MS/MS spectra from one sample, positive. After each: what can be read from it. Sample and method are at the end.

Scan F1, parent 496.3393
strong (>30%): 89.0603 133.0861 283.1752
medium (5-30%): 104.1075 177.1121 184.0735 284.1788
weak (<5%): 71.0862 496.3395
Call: The ion is C24H51NO7P+. Class: Glycerophospholipids. Estimated probability 0.98. Observed at 2.1 min.
Assigned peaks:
m/z 496.3395 precursor
m/z 104.1075 C5H14NO+
m/z 71.0862 C5H11+

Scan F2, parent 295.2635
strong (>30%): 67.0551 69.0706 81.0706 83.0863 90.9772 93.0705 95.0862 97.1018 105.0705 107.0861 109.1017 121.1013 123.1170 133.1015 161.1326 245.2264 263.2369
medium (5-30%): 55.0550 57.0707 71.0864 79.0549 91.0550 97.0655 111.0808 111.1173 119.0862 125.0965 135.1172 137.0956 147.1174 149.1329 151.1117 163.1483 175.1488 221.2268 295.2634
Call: The ion is C19H35O2+. Class: Fatty Acyls. Estimated probability 1.00. Observed at 3.4 min.
Assigned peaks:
m/z 295.2634 precursor
m/z 263.2369 C18H31O+ (CH4O lost)
m/z 245.2264 C18H29+ (CH6O2 lost)
m/z 221.2268 C16H29+ (C3H6O2 lost)
m/z 163.1483 C12H19+
m/z 161.1326 C12H17+
m/z 151.1117 C10H15O+
m/z 149.1329 C11H17+
m/z 147.1174 C11H15+
m/z 137.0956 C9H13O+
m/z 135.1172 C10H15+
m/z 133.1015 C10H13+
m/z 125.0965 C8H13O+
m/z 123.1170 C9H15+
m/z 121.1013 C9H13+
m/z 119.0862 C9H11+
m/z 111.1173 C8H15+
m/z 111.0808 C7H11O+
m/z 109.1017 C8H13+
m/z 107.0861 C8H11+
m/z 105.0705 C8H9+
m/z 97.1018 C7H13+
m/z 97.0655 C6H9O+
m/z 95.0862 C7H11+
m/z 93.0705 C7H9+
m/z 91.0550 C7H7+
m/z 83.0863 C6H11+
m/z 81.0706 C6H9+
m/z 79.0549 C6H7+
m/z 71.0864 C5H11+
m/z 69.0706 C5H9+
m/z 67.0551 C5H7+
m/z 57.0707 C4H9+
m/z 55.0550 C4H7+

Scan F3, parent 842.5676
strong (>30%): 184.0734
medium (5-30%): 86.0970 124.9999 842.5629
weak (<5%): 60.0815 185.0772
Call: The ion is best explained as C49H81NO8P+. Observed at 5.6 min.
Assigned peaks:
m/z 842.5629 precursor
m/z 124.9999 C2H6O4P+
m/z 86.0970 C5H12N+
m/z 60.0815 C3H10N+

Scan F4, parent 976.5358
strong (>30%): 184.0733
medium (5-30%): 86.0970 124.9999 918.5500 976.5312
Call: No annotation. Observed at 5.7 min.

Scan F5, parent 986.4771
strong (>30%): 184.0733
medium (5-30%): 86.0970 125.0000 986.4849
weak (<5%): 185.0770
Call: Unassigned. Observed at 5.9 min.

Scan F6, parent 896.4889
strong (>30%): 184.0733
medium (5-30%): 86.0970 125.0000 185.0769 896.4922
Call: Not annotated. Observed at 6.0 min.

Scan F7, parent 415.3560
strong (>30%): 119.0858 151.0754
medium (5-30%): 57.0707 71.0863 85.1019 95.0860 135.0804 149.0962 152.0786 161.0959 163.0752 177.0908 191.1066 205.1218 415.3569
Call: The ion is C28H47O2+. Estimated probability 0.98. Observed at 6.4 min.
Assigned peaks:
m/z 415.3569 precursor
m/z 205.1218 C13H17O2+
m/z 191.1066 C12H15O2+
m/z 177.0908 C11H13O2+
m/z 163.0752 C10H11O2+
m/z 161.0959 C11H13O+
m/z 151.0754 C9H11O2+
m/z 149.0962 C10H13O+
m/z 135.0804 C9H11O+
m/z 119.0858 C9H11+
m/z 95.0860 C7H11+
m/z 85.1019 C6H13+
m/z 71.0863 C5H11+
m/z 57.0707 C4H9+
Ranked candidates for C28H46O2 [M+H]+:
CC(C)=CCCC(C)CCCC(C)CCCC1(C)CCc2cc(O)c(C)c(C)c2O1: 0.16
CC(=CCCC(C)CCCC1(C)CCc2c(C)c(O)cc(C)c2O1)CCCC(C)C: 0.08
CC(=CCC1=CC(=O)C(C)=C(C)C1=O)CCCC(C)CCCC(C)CCCC(C)C: 0.07
something else: 0.69

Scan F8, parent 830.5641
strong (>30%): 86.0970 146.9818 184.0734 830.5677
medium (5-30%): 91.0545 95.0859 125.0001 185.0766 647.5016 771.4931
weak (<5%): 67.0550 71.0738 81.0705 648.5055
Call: The ion is C46H82NNaO8P+. Class: Glycerophospholipids. Estimated probability 0.92. Observed at 7.3 min.
Assigned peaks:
m/z 830.5677 precursor
m/z 771.4931 C43H73NaO8P+ (C3H9N lost)
m/z 146.9818 C2H5NaO4P+
m/z 95.0859 C7H11+
m/z 91.0545 C7H7+
m/z 86.0970 C5H12N+
m/z 81.0705 C6H9+
m/z 67.0550 C5H7+

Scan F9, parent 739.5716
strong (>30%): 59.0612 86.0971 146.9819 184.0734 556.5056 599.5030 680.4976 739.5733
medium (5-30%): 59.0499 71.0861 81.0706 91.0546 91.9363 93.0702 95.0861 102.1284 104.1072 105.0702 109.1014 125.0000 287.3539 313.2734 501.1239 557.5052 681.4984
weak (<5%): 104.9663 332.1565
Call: The ion is C40H81N2NaO6P+. Estimated probability 0.92. Observed at 7.7 min.
Assigned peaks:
m/z 739.5733 precursor
m/z 680.4976 C37H72NNaO6P+ (C3H9N lost)
m/z 146.9819 C2H5NaO4P+
m/z 109.1014 C8H13+
m/z 105.0702 C8H9+
m/z 104.1072 C5H14NO+
m/z 102.1284 C6H16N+
m/z 95.0861 C7H11+
m/z 93.0702 C7H9+
m/z 91.0546 C7H7+
m/z 86.0971 C5H12N+
m/z 81.0706 C6H9+
m/z 71.0861 C5H11+
m/z 59.0612 C2H7N2+
m/z 59.0499 C3H7O+

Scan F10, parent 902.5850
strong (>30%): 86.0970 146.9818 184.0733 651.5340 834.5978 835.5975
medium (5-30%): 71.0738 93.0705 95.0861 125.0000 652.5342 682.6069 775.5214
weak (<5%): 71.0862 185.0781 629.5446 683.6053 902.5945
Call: The ion is C49H86NNaO10P+. Another ion of the same compound would help confirm this. Estimated probability 0.91. Observed at 9.5 min.
Assigned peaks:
m/z 902.5945 precursor
m/z 146.9818 C2H5NaO4P+
m/z 95.0861 C7H11+
m/z 93.0705 C7H9+
m/z 86.0970 C5H12N+
m/z 71.0862 C5H11+

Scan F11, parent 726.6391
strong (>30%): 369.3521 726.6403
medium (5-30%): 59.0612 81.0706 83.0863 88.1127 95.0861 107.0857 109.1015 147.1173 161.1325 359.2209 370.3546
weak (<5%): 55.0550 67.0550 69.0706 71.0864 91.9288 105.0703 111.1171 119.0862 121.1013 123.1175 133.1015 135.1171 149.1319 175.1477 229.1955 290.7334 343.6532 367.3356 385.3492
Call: The ion is C47H84NO4+. Class: Steroids and steroid derivatives. Estimated probability 0.92. Observed at 11.5 min.
Assigned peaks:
m/z 726.6403 precursor
m/z 385.3492 C27H45O+
m/z 369.3521 C27H45+
m/z 367.3356 C27H43+
m/z 359.2209 C22H31O4+
m/z 229.1955 C17H25+
m/z 175.1477 C13H19+
m/z 161.1325 C12H17+
m/z 149.1319 C11H17+
m/z 147.1173 C11H15+
m/z 135.1171 C10H15+
m/z 133.1015 C10H13+
m/z 123.1175 C9H15+
m/z 121.1013 C9H13+
m/z 119.0862 C9H11+
m/z 111.1171 C8H15+
m/z 109.1015 C8H13+
m/z 107.0857 C8H11+
m/z 105.0703 C8H9+
m/z 95.0861 C7H11+
m/z 83.0863 C6H11+
m/z 81.0706 C6H9+
m/z 71.0864 C5H11+
m/z 69.0706 C5H9+
m/z 67.0550 C5H7+
m/z 55.0550 C4H7+

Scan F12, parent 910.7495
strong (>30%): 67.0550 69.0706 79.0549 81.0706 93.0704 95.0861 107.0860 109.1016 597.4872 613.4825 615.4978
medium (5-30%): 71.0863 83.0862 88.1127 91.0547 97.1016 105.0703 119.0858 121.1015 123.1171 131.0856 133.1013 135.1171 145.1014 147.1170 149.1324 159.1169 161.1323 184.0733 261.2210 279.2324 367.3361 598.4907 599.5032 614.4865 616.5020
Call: The ion is C57H100NO7+. Class: Glycerolipids. Estimated probability 0.96. Observed at 11.6 min.
Assigned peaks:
m/z 615.4978 C39H67O5+
m/z 613.4825 C39H65O5+
m/z 599.5032 C39H67O4+
m/z 597.4872 C39H65O4+
m/z 367.3361 C27H43+
m/z 279.2324 C18H31O2+
m/z 261.2210 C18H29O+
m/z 161.1323 C12H17+
m/z 159.1169 C12H15+
m/z 149.1324 C11H17+
m/z 147.1170 C11H15+
m/z 145.1014 C11H13+
m/z 135.1171 C10H15+
m/z 133.1013 C10H13+
m/z 131.0856 C10H11+
m/z 123.1171 C9H15+
m/z 121.1015 C9H13+
m/z 119.0858 C9H11+
m/z 109.1016 C8H13+
m/z 107.0860 C8H11+
m/z 105.0703 C8H9+
m/z 97.1016 C7H13+
m/z 95.0861 C7H11+
m/z 93.0704 C7H9+
m/z 91.0547 C7H7+
m/z 83.0862 C6H11+
m/z 81.0706 C6H9+
m/z 79.0549 C6H7+
m/z 71.0863 C5H11+
m/z 69.0706 C5H9+
m/z 67.0550 C5H7+

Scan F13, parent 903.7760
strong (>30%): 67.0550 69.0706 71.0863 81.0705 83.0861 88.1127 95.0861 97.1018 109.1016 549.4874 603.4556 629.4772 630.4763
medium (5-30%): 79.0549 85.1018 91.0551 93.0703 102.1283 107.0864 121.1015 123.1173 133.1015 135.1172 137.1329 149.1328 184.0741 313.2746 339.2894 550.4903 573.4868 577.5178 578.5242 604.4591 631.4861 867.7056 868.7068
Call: The ion is C55H103N2O7+. Another ion of the same compound would help confirm this. Estimated probability 0.95. Observed at 11.9 min.
Assigned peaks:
m/z 631.4861 C38H65NO6+•
m/z 603.4556 C36H61NO6+•
m/z 339.2894 C21H39O3+
m/z 313.2746 C19H37O3+
m/z 149.1328 C11H17+
m/z 137.1329 C10H17+
m/z 135.1172 C10H15+
m/z 133.1015 C10H13+
m/z 123.1173 C9H15+
m/z 121.1015 C9H13+
m/z 109.1016 C8H13+
m/z 107.0864 C8H11+
m/z 102.1283 C6H16N+
m/z 97.1018 C7H13+
m/z 95.0861 C7H11+
m/z 93.0703 C7H9+
m/z 91.0551 C7H7+
m/z 88.1127 C5H14N+
m/z 85.1018 C6H13+
m/z 83.0861 C6H11+
m/z 81.0705 C6H9+
m/z 79.0549 C6H7+
m/z 71.0863 C5H11+
m/z 69.0706 C5H9+
m/z 67.0550 C5H7+

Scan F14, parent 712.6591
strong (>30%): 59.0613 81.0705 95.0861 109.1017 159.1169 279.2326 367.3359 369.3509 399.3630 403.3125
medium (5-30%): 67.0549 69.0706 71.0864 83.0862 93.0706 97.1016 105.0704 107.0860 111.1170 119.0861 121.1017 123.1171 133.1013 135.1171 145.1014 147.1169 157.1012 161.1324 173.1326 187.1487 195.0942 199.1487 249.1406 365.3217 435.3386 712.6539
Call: The ion is C47H86NO3+. Class: Steroids and steroid derivatives. Estimated probability 0.98. Observed at 12.4 min.
Assigned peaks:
m/z 403.3125 C25H41NO3+•
m/z 399.3630 C28H47O+
m/z 369.3509 C27H45+
m/z 367.3359 C27H43+
m/z 365.3217 C27H41+
m/z 279.2326 C18H31O2+
m/z 199.1487 C15H19+
m/z 187.1487 C14H19+
m/z 173.1326 C13H17+
m/z 161.1324 C12H17+
m/z 159.1169 C12H15+
m/z 157.1012 C12H13+
m/z 147.1169 C11H15+
m/z 145.1014 C11H13+
m/z 135.1171 C10H15+
m/z 133.1013 C10H13+
m/z 123.1171 C9H15+
m/z 121.1017 C9H13+
m/z 119.0861 C9H11+
m/z 111.1170 C8H15+
m/z 109.1017 C8H13+
m/z 107.0860 C8H11+
m/z 105.0704 C8H9+
m/z 97.1016 C7H13+
m/z 95.0861 C7H11+
m/z 93.0706 C7H9+
m/z 83.0862 C6H11+
m/z 81.0705 C6H9+
m/z 71.0864 C5H11+
m/z 69.0706 C5H9+
m/z 67.0549 C5H7+

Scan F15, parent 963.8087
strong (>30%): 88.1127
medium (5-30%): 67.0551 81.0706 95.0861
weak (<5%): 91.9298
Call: The ion is C61H107N2O6+. Another ion of the same compound would help confirm this. Estimated probability 0.91. Observed at 12.7 min.
Assigned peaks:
m/z 95.0861 C7H11+
m/z 88.1127 C5H14N+
m/z 81.0706 C6H9+
m/z 67.0551 C5H7+

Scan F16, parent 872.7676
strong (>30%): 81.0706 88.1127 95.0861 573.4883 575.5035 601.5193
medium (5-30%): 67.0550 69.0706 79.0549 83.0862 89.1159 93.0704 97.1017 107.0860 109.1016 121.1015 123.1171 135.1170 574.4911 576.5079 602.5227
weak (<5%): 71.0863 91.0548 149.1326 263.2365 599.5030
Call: The ion is C55H102NO6+. Class: Glycerolipids. Estimated probability 0.99. Observed at 12.7 min.
Assigned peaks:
m/z 601.5193 C39H69O4+
m/z 599.5030 C39H67O4+
m/z 575.5035 C37H67O4+
m/z 573.4883 C37H65O4+
m/z 263.2365 C18H31O+
m/z 149.1326 C11H17+
m/z 135.1170 C10H15+
m/z 123.1171 C9H15+
m/z 121.1015 C9H13+
m/z 109.1016 C8H13+
m/z 107.0860 C8H11+
m/z 97.1017 C7H13+
m/z 95.0861 C7H11+
m/z 93.0704 C7H9+
m/z 91.0548 C7H7+
m/z 83.0862 C6H11+
m/z 81.0706 C6H9+
m/z 79.0549 C6H7+
m/z 71.0863 C5H11+
m/z 69.0706 C5H9+
m/z 67.0550 C5H7+

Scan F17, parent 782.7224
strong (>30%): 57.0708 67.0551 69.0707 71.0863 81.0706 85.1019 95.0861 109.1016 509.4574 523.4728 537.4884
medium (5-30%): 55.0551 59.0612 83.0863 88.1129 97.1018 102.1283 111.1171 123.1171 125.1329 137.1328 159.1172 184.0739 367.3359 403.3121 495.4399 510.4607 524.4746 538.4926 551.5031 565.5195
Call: The ion is C48H96NO6+. Class: Glycerolipids. Estimated probability 1.00. Observed at 12.8 min.
Assigned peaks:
m/z 565.5195 C36H69O4+
m/z 551.5031 C35H67O4+
m/z 537.4884 C34H65O4+
m/z 523.4728 C33H63O4+
m/z 509.4574 C32H61O4+
m/z 495.4399 C31H59O4+
m/z 367.3359 C27H43+
m/z 159.1172 C12H15+
m/z 137.1328 C10H17+
m/z 125.1329 C9H17+
m/z 123.1171 C9H15+
m/z 111.1171 C8H15+
m/z 109.1016 C8H13+
m/z 97.1018 C7H13+
m/z 95.0861 C7H11+
m/z 85.1019 C6H13+
m/z 83.0863 C6H11+
m/z 81.0706 C6H9+
m/z 71.0863 C5H11+
m/z 69.0707 C5H9+
m/z 67.0551 C5H7+
m/z 57.0708 C4H9+
m/z 55.0551 C4H7+

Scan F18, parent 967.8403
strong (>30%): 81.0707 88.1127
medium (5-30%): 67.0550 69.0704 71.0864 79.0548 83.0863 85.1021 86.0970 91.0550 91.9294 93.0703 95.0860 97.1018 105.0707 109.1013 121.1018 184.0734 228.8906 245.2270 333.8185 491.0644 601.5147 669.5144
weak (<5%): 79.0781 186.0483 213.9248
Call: The ion is C61H111N2O6+. Another ion of the same compound would help confirm this. Estimated probability 0.93. Observed at 13.1 min.
Assigned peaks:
m/z 669.5144 C42H69O6+
m/z 601.5147 C34H69N2O6+
m/z 245.2270 C18H29+
m/z 121.1018 C9H13+
m/z 109.1013 C8H13+
m/z 105.0707 C8H9+
m/z 97.1018 C7H13+
m/z 95.0860 C7H11+
m/z 93.0703 C7H9+
m/z 91.0550 C7H7+
m/z 88.1127 C5H14N+
m/z 86.0970 C5H12N+
m/z 85.1021 C6H13+
m/z 83.0863 C6H11+
m/z 81.0707 C6H9+
m/z 79.0548 C6H7+
m/z 71.0864 C5H11+
m/z 69.0704 C5H9+
m/z 67.0550 C5H7+

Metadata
Organism or sample type: Homo sapiens
Sample: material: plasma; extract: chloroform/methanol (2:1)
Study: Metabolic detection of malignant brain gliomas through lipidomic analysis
